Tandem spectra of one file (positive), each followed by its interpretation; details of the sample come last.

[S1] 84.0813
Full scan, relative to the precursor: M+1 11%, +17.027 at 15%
ion 55.0549: 5 = C4H7+
ion 56.0502: 14 = C3H6N+
ion 68.0250: 7
ion 70.9980: 4
ion 84.0813: 100 = C5H10N+ (precursor)
The ion is C5H10N+. Confidence 0.91. RT = 13.2 min CE 35.
Candidates for C5H9N [M+H]+, with the chance of each: Pentanenitrile, CCCCC#N (13%); 2-Methylbutyronitrile, CCC(C)C#N (6%); 1,2,3,6-Tetrahydropyridine, C1=CCNCC1 (5%); 2-methyl-1-azabicyclo[1.1.1]pentane, CC1C2CN1C2 (5%); other (71%)

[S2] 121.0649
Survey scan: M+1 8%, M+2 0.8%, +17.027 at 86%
ion 53.0393: 3 = C4H5+
ion 77.0392: 2 = C6H5+
ion 91.0547: 26 = C7H7+
ion 93.0703: 38 = C7H9+
ion 95.0496: 16 = C6H7O+
ion 103.0546: 43 = C8H7+
ion 105.0450: 3
ion 121.0649: 100 = C8H9O+ (precursor)
The ion is C8H9O+. Confidence 1.00. RT = 13.2 min CE 35.

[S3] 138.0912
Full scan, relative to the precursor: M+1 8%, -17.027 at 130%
ion 93.0703: 6 = C7H9+
ion 121.0650: 100 = C8H9O+
The ion is C8H12NO+. Likely class: Benzene and substituted derivatives. Confidence 1.00. RT = 13.2 min CE 35.

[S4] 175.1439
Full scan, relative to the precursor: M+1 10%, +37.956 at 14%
ion 84.0813: 100 = C5H10N+
ion 130.0863: 82 = C6H12NO2+
ion 130.1227: 21 = C7H16NO+
ion 158.1174: 4 = C8H16NO2+
ion 175.1440: 58 = C8H19N2O2+ (precursor)
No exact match. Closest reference: N-Methyllysine, CNCCCCC(N)C(=O)O ([M+H]+ 161.1285), shifted by +14.0157 (+CH2). Likely C8H18N2O2, observed as [M+H]+. Most simply one more CH2 (methylated form or homolog), position undetermined. RT = 13.2 min CE 35.

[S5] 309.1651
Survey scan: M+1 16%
ion 81.0340: 12 = C5H5O+
ion 82.0656: 6 = C5H8N+
ion 84.0813: 70 = C5H10N+
ion 96.0448: 7 = C5H6NO+
ion 110.0603: 7 = C6H8NO+
ion 128.0707: 68 = C6H10NO2+
ion 130.0863: 44 = C6H12NO2+ (*CCCCC(N)C(=O)O)
ion 147.1127: 12 = C6H15N2O2+ (*NCCCCC(N)C(=O)O)
ion 212.1281: 7 = C11H18NO3+
ion 225.1232: 100 = C11H17N2O3+
ion 255.1338: 7 = C12H19N2O4+
ion 273.1443: 41 = C12H21N2O5+
ion 291.1548: 19 = C12H23N2O6+
ion 309.1651: 24 = C12H25N2O7+ (precursor)
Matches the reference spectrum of fructosyl-lysine. Formula C12H24N2O7, ion [M+H]+, structure NC(CCCCNCC(=O)C(O)C(O)C(O)CO)C(=O)O. Class: Organic acids and derivatives > Carboxylic acids and derivatives. RT = 13.3 min CE 35.

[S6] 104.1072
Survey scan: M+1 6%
ion 58.0658: 2 = C3H8N+ dimethyliminium
ion 60.0815: 18 = C3H10N+ protonated trimethylamine
ion 86.0606: 1
ion 87.0446: 3
ion 104.1073: 100 = C5H14NO+ (precursor)
Best structure, with high confidence: Choline, C[N+](C)(C)CCO (C5H14NO, [M]+). Likely class: Organonitrogen compounds. Confidence 0.92. RT = 13.3 min CE 35.
Candidates for C5H14NO [M]+, with the chance of each: Choline, C[N+](C)(C)CCO (92%); other (8%)

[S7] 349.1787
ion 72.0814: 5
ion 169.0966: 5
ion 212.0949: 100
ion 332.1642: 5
Unassigned. RT = 13.3 min CE 35.

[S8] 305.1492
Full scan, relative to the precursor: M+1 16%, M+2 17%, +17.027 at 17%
ion 84.0813: 7 = C5H10N+
ion 93.0704: 6 = C7H9+
ion 113.0601: 7 = C6H9O2+
ion 121.0649: 100 = C8H9O+
ion 185.0921: 15 = C8H13N2O3+
ion 305.1492: 21 = C16H21N2O4+ (precursor)
Ion formula probably C16H21N2O4+. Confidence 0.57. RT = 13.3 min CE 35.

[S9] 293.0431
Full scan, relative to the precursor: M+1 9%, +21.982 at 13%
ion 84.0813: 37 = C5H10N+
ion 86.0064: 42 = C3H4NS+
ion 88.0397: 27 = C3H6NO2+
ion 116.0344: 23 = C4H6NO3+
ion 132.0114: 100 = C4H6NO2S+
ion 132.0656: 24 = C5H10NO3+
ion 134.0447: 86 = C4H8NO4+
ion 160.0601: 24 = C6H10NO4+
ion 169.0972: 32 = C8H13N2O2+
ion 201.0326: 37 = C7H9N2O3S+
ion 203.0488: 15 = C7H11N2O3S+
ion 229.0276: 33 = C8H9N2O4S+
ion 247.0382: 76 = C8H11N2O5S+
ion 275.1385: 41
C9H13N2O7S+; most likely C9H12N2O7S as [M+H]+. No structure assigned. Likely class: Carboxylic acids and derivatives. Confidence 0.99. RT = 13.3 min CE 35.
Candidates for C9H12N2O7S [M+H]+, with the chance of each: O=C(O)CC(NC(=O)C1CSC(C(=O)O)N1)C(=O)O (in silico) (20%); other (80%)

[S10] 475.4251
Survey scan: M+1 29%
ion 121.0649: 100 = C8H9O+
ion 138.0913: 23 = C8H12NO+
C30H55N2O2+; most likely C30H51NO2 as [M+NH4]+. No structure assigned. Confidence 0.84. RT = 13.3 min CE 35.

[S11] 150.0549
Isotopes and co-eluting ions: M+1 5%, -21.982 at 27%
ion 56.0502: 2
ion 94.0656: 1 = C6H8N+
ion 104.0531: 2
ion 121.0285: 3 = C7H5O2+
ion 122.0602: 27 = C7H8NO+
ion 133.0319: 2
ion 150.0549: 100 = C8H8NO2+ (precursor)
The ion is C8H8NO2+. Confidence 0.99. RT = 13.3 min CE 35.

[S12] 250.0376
ion 84.0813: 6 = C5H10N+
ion 112.0220: 9 = C5H6NS+
ion 128.0342: 7 = C5H6NO3+
ion 140.0165: 14 = C6H6NOS+
ion 158.0271: 15 = C6H8NO2S+
ion 186.0219: 100 = C7H8NO3S+
ion 204.0327: 28 = C7H10NO4S+
ion 250.0376: 7 = C8H12NO6S+ (precursor)
C8H12NO6S+; most likely C8H11NO6S as [M+H]+. No structure assigned. Likely class: Carboxylic acids and derivatives. Confidence 0.86. RT = 13.4 min CE 35.
Candidates for C8H11NO6S [M+H]+, with the chance of each: 2-(2-carboxyethyl)-1,3-thiazolidine-2,4-dicarboxylic acid, O=C(O)CCC1(C(=O)O)NC(C(=O)O)CS1 (37%); other (63%)

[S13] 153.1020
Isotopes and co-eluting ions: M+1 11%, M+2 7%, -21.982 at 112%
ion 95.0608: 3 = C5H7N2+
ion 109.0762: 4 = C6H9N2+
ion 123.0918: 44 = C7H11N2+
ion 125.0710: 2 = C6H9N2O+
ion 135.0918: 7 = C8H11N2+
ion 153.1022: 100 = C8H13N2O+ (precursor)
The ion is C8H13N2O+. Confidence 1.00. RT = 13.4 min CE 35.

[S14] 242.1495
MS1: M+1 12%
ion 84.0814: 10 = C5H10N+
ion 141.0658: 19 = C6H9N2O2+
ion 171.1127: 7 = C8H15N2O2+
ion 197.1281: 5 = C10H17N2O2+
ion 207.1123: 6
ion 225.1232: 100 = C11H17N2O3+
ion 242.1495: 52 = C11H20N3O3+ (precursor)
C11H20N3O3+; most likely C11H19N3O3 as [M+H]+. No structure assigned. Likely class: Carboxylic acids and derivatives. Confidence 0.74. RT = 13.5 min CE 35.
Candidates for C11H19N3O3 [M+H]+, with the chance of each: CC(C)CC1NC(=O)C(CCC(N)=O)NC1=O (14%); NCCCCC1NC(=O)C2CC(O)CN2C1=O (in silico) (13%); other (73%)

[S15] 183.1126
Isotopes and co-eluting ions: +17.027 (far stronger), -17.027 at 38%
ion 72.0814: 2 = C4H10N+
ion 84.0813: 16 = C5H10N+
ion 86.0969: 3 = C5H12N+
ion 99.0557: 45 = C4H7N2O+
ion 112.0759: 4 = C6H10NO+
ion 123.0107: 2
ion 123.0917: 3 = C7H11N2+
ion 127.0503: 10 = C5H7N2O2+
ion 128.0583: 3
ion 138.0918: 2 = C8H12NO+
ion 153.1024: 4 = C8H13N2O+
ion 155.1178: 21 = C8H15N2O+
ion 166.0499: 7
ion 183.1128: 100 = C9H15N2O2+ (precursor)
The ion is C9H15N2O2+. Confidence 0.96. RT = 13.6 min CE 35.

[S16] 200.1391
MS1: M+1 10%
ion 84.0813: 12 = C5H10N+
ion 99.0557: 25 = C4H7N2O+
ion 127.0503: 9 = C5H7N2O2+
ion 155.1178: 18 = C8H15N2O+
ion 183.1128: 100 = C9H15N2O2+
ion 184.1164: 6
ion 200.1393: 45 = C9H18N3O2+ (precursor)
The ion is C9H18N3O2+. Likely class: Carboxylic acids and derivatives. Confidence 0.99. RT = 13.6 min CE 35.
Candidates for C9H17N3O2 [M+H]+, with the chance of each: 3-(4-aminobutyl)-6-methylpiperazine-2,5-dione, CC1NC(=O)C(CCCCN)NC1=O (27%); other (73%)

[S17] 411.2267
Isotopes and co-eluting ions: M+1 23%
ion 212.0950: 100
No annotation. RT = 13.6 min CE 35.

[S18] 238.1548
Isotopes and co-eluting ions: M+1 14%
ion 84.0813: 100 = C5H10N+
ion 109.0763: 5 = C6H9N2+
ion 130.0863: 45 = C6H12NO2+
ion 148.1119: 5 = C10H14N+
ion 149.1074: 6 = C9H13N2+
ion 165.1387: 9 = C10H17N2+
ion 166.1222: 6 = C10H16NO+
ion 176.1069: 6 = C11H14NO+
ion 193.1335: 64 = C11H17N2O+
ion 212.1275: 7
ion 221.1280: 12 = C12H17N2O2+
ion 238.1549: 14 = C12H20N3O2+ (precursor)
C12H20N3O2+; most likely C12H19N3O2 as [M+H]+. No structure assigned. Likely class: Carboxylic acids and derivatives. Confidence 0.87. RT = 13.7 min CE 35.
Candidates for C12H19N3O2 [M+H]+, with the chance of each: 2-amino-6-(pyridin-2-ylmethylamino)hexanoic acid, NC(CCCCNCc1ccccn1)C(=O)O (45%); 1H-azepin-2-yl (2S)-2,6-diaminohexanoate, NCCCCC(N)C(=O)OC1=CC=CC=CN1 (9%); 2-amino-6-(pyridin-3-ylmethylamino)hexanoic acid, NC(CCCCNCc1cccnc1)C(=O)O (8%); 2-amino-6-(4-aminoanilino)hexanoic acid, Nc1ccc(NCCCCC(N)C(=O)O)cc1 (7%); other (31%)

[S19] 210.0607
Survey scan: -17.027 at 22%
ion 67.8906: 15
ion 67.9107: 17
ion 68.0334: 19
ion 83.9991: 20
ion 84.0814: 30
ion 101.8624: 16
ion 115.0867: 17
ion 129.0182: 100 = C5H5O4+
ion 139.0028: 26
ion 143.9915: 16
ion 147.0289: 23 = C5H7O5+
ion 157.0132: 37 = C6H5O5+
ion 164.0705: 34
ion 193.0974: 23
The ion is C6H12NO7+. Likely class: Carboxylic acids and derivatives. Confidence 0.99. RT = 13.8 min CE 35.

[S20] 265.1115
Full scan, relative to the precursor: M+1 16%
ion 64.9299: 4
ion 81.0453: 4 = C4H5N2+
ion 84.0814: 10 = C5H10N+
ion 122.0714: 100 = C6H8N3+
ion 144.0478: 26 = C6H10NOS+
ion 219.1741: 6
ion 230.1027: 5
ion 248.1129: 8
The ion is C12H17N4OS+. Likely class: Diazines. Confidence 1.00. RT = 13.8 min CE 35.

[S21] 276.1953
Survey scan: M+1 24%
ion 57.0707: 10 = C4H9+
ion 57.9922: 5 = CNO2+
ion 58.0678: 5
ion 58.0792: 6
ion 65.0590: 5
ion 65.0612: 5
ion 84.0814: 10 = C5H10N+
ion 126.9339: 5
ion 151.1636: 5
ion 161.0962: 10 = C11H13O+
ion 177.1273: 12 = C12H17O+
ion 233.1902: 11 = C16H25O+
ion 234.1850: 100 = C15H24NO+
ion 257.0198: 5
The ion is C17H26NO2+. Confidence 0.93. RT = 13.9 min CE 35.
Candidates for C17H25NO2 [M+H]+, with the chance of each: CC(C)(C)c1cc(C2CC(=O)N2)cc(C(C)(C)C)c1O (in silico) (10%); 3-(3,5-ditert-butyl-2-hydroxyphenyl)prop-2-enamide, CC(C)(C)c1cc(C=CC(N)=O)c(O)c(C(C)(C)C)c1 (3%); other (87%)

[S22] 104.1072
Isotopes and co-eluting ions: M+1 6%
ion 58.0660: 1 = C3H8N+ dimethyliminium
ion 60.0815: 17 = C3H10N+ protonated trimethylamine
ion 104.1073: 100 = C5H14NO+ (precursor)
Best structure, with high confidence: Choline, C[N+](C)(C)CCO (C5H14NO, [M]+). Likely class: Organonitrogen compounds. Confidence 0.93. RT = 14.0 min CE 35.
Candidates for C5H14NO [M]+, with the chance of each: Choline, C[N+](C)(C)CCO (93%); other (7%)

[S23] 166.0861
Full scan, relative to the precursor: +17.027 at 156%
ion 120.0810: 100 = C8H10N+
ion 149.0235: 7
ion 166.0863: 8 = C9H12NO2+ (precursor)
C9H12NO2+; most likely C9H11NO2 as [M+H]+. No structure assigned. Likely class: Carboxylic acids and derivatives. Confidence 0.96. RT = 14.0 min CE 35.
Candidates for C9H11NO2 [M+H]+, with the chance of each: Phenylalanine, NC(Cc1ccccc1)C(=O)O (45%); other (55%)

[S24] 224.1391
ion 58.0658: 9 = C3H8N+
ion 60.0815: 5 = C3H10N+
ion 79.0547: 14 = C6H7+
ion 84.0813: 100 = C5H10N+
ion 93.0703: 41 = C7H9+
ion 119.0492: 5 = C8H7O+
ion 121.0650: 33 = C8H9O+
ion 130.0864: 45 = C6H12NO2+
ion 149.0233: 5
ion 165.0546: 76
ion 166.0581: 5
ion 179.1179: 8 = C10H15N2O+
ion 207.1504: 4
The ion is C11H18N3O2+. This ion alone may not settle the call. Confidence 0.91. RT = 14.0 min CE 35.

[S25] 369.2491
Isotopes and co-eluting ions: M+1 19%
ion 58.0659: 7 = C3H8N+
ion 84.0813: 37 = C5H10N+
ion 116.1072: 3 = C6H14NO+
ion 126.0912: 3 = C7H12NO+
ion 128.1070: 3 = C7H14NO+
ion 144.1018: 3 = C7H14NO2+
ion 150.0911: 3 = C9H12NO+
ion 213.1231: 2 = C10H17N2O3+
ion 241.1544: 20 = C12H21N2O3+
ion 258.1810: 3 = C12H24N3O3+
ion 324.1912: 3
ion 369.2493: 100 = C18H33N4O4+ (precursor)
Ion formula probably C18H33N4O4+. Confidence 0.81. RT = 14.0 min CE 35.

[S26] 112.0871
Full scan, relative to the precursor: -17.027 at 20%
ion 50.0370: 5
ion 70.0658: 32 = C4H8N+
ion 95.0608: 100 = C5H7N2+
ion 96.0813: 5
ion 105.9323: 5
ion 112.0872: 26 = C5H10N3+ (precursor)
C5H10N3+; most likely C5H9N3 as [M+H]+. No structure assigned. Confidence 0.98. RT = 14.0 min CE 35.
Candidates for C5H9N3 [M+H]+, with the chance of each: Histamine, NCCc1c[nH]cn1 (40%); other (60%)

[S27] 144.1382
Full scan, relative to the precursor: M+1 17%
ion 56.0841: 8
ion 58.0658: 15 = C3H8N+
ion 60.0815: 33 = C3H10N+
ion 65.9593: 9
ion 67.0549: 15 = C5H7+
ion 79.9704: 8
ion 85.0654: 70 = C5H9O+
ion 87.0645: 8
ion 87.1239: 8
ion 129.0253: 7
ion 130.8829: 8
ion 144.1383: 100 = C8H18NO+ (precursor)
The ion is C8H18NO+. Confidence 1.00. RT = 14.1 min CE 35.
Candidates for C8H18NO [M]+, with the chance of each: N,N,N-trimethyl-N-(4-oxopentyl)ammonium, CC(=O)CCC[N+](C)(C)C (11%); trimethyl(5-oxopentyl)azanium, C[N+](C)(C)CCCCC=O (8%); CC(=O)C(C)C[N+](C)(C)C (in silico) (6%); other (75%)

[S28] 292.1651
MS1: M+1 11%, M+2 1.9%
ion 84.0813: 22 = C5H10N+
ion 85.0402: 15 = C3H5N2O+
ion 107.0495: 11 = C7H7O+
ion 112.0759: 8 = C6H10NO+
ion 129.1023: 7 = C6H13N2O+
ion 136.0757: 23 = C8H10NO+
ion 146.0602: 10 = C9H8NO+
ion 169.0970: 9 = C8H13N2O2+
ion 191.0813: 6 = C10H11N2O2+
ion 202.1225: 8 = C13H16NO+
ion 247.1439: 21 = C14H19N2O2+
ion 275.1387: 100 = C15H19N2O3+
ion 276.1420: 7
ion 292.1653: 47 = C15H22N3O3+ (precursor)
C15H22N3O3+; most likely C15H21N3O3 as [M+H]+. No structure assigned. Likely class: Carboxylic acids and derivatives. Confidence 0.72. RT = 14.2 min CE 35.

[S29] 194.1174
ion 71.0737: 8
ion 72.0814: 100 = C4H10N+
ion 84.0812: 4 = C5H10N+
ion 123.0112: 54
ion 135.0442: 19 = C8H7O2+
ion 147.0805: 9 = C10H11O+
ion 148.0393: 6
ion 163.0388: 9
ion 176.9614: 4
ion 194.1175: 44 = C11H16NO2+ (precursor)
The ion is C11H16NO2+. Confidence 1.00. RT = 14.2 min CE 35.

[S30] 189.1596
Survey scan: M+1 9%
ion 60.0815: 32 = C3H10N+ protonated trimethylamine
ion 84.0813: 92 = C5H10N+
ion 130.0863: 100 = C6H12NO2+
ion 144.1386: 4 = C8H18NO+
ion 189.1597: 69 = C9H21N2O2+ (precursor)
Nepsilon,nepsilon,nepsilon-trimethyllysine, C9H20N2O2, [M+H]+, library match (level 2). SMILES C[N+](C)(C)CCCCC(N)C(=O)[O-]. (Organic acids and derivatives / Carboxylic acids and derivatives). RT = 14.2 min CE 35.

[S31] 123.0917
ion 62.9594: 2
ion 80.0501: 3 = C5H6N+
ion 95.0608: 3 = C5H7N2+
ion 123.0918: 100 = C7H11N2+ (precursor)
C7H11N2+; most likely C7H10N2 as [M+H]+. No structure assigned. Confidence 0.92. RT = 14.3 min CE 35.
Candidates for C7H10N2 [M+H]+, with the chance of each: 2-ethyl-5-methylpyrazine, CCc1cnc(C)cn1 (21%); 1-ethyl-1,3-diazepine, CCN1C=CC=CN=C1 (13%); 7,8-dihydro-3H-pyrazolo[1,2-a]pyridazine, C1=CN2CC=CN2CC1 (3%); other (63%)

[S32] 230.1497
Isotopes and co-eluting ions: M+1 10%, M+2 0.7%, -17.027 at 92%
ion 84.0813: 9 = C5H10N+
ion 129.1023: 8 = C6H13N2O+
ion 139.0865: 18 = C7H11N2O+
ion 141.0658: 17 = C6H9N2O2+
ion 167.1178: 12 = C9H15N2O+
ion 169.0971: 48 = C8H13N2O2+
ion 186.1236: 10 = C8H16N3O2+
ion 195.1127: 20 = C10H15N2O2+
ion 213.1232: 100 = C10H17N2O3+
ion 214.1268: 5
ion 230.1497: 67 = C10H20N3O3+ (precursor)
C10H20N3O3+; most likely C10H19N3O3 as [M+H]+. No structure assigned. Confidence 0.89. RT = 14.3 min CE 35.
Candidates for C10H19N3O3 [M+H]+, with the chance of each: CC(O)C1NC(=O)C(CCCCN)NC1=O (in silico) (15%); other (85%)

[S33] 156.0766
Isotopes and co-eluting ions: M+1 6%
ion 95.0608: 7 = C5H7N2+
ion 110.0716: 100 = C5H8N3+ histidine immonium
ion 156.0767: 25 = C6H10N3O2+ (precursor)
Best structure, with high confidence: histidine, NC(Cc1c[nH]cn1)C(=O)O (C6H9N3O2, [M+H]+). Likely class: Carboxylic acids and derivatives. Confidence 0.90. RT = 14.3 min CE 35.
Candidates for C6H9N3O2 [M+H]+, with the chance of each: histidine, NC(Cc1c[nH]cn1)C(=O)O (90%); other (10%)

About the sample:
Organism: Bacteroides fragilis
Acquired on: Thermo Q-Exactive HF
Preparation in this study: Microbial cells quenched; polyamines Fmoc-derivatized and run on C18 LC-HRMS (positive); polar extracts (MTBE/water) run on ZIC-pHILIC, Q-Exactive HF, 24 h 13C-inulin incubation.
Strain: ATCC 25285
Material: microbial cells
Treatment: 13C-labelled inulin tracer
Method: HILIC-HRMS
Time: 24 h
Study: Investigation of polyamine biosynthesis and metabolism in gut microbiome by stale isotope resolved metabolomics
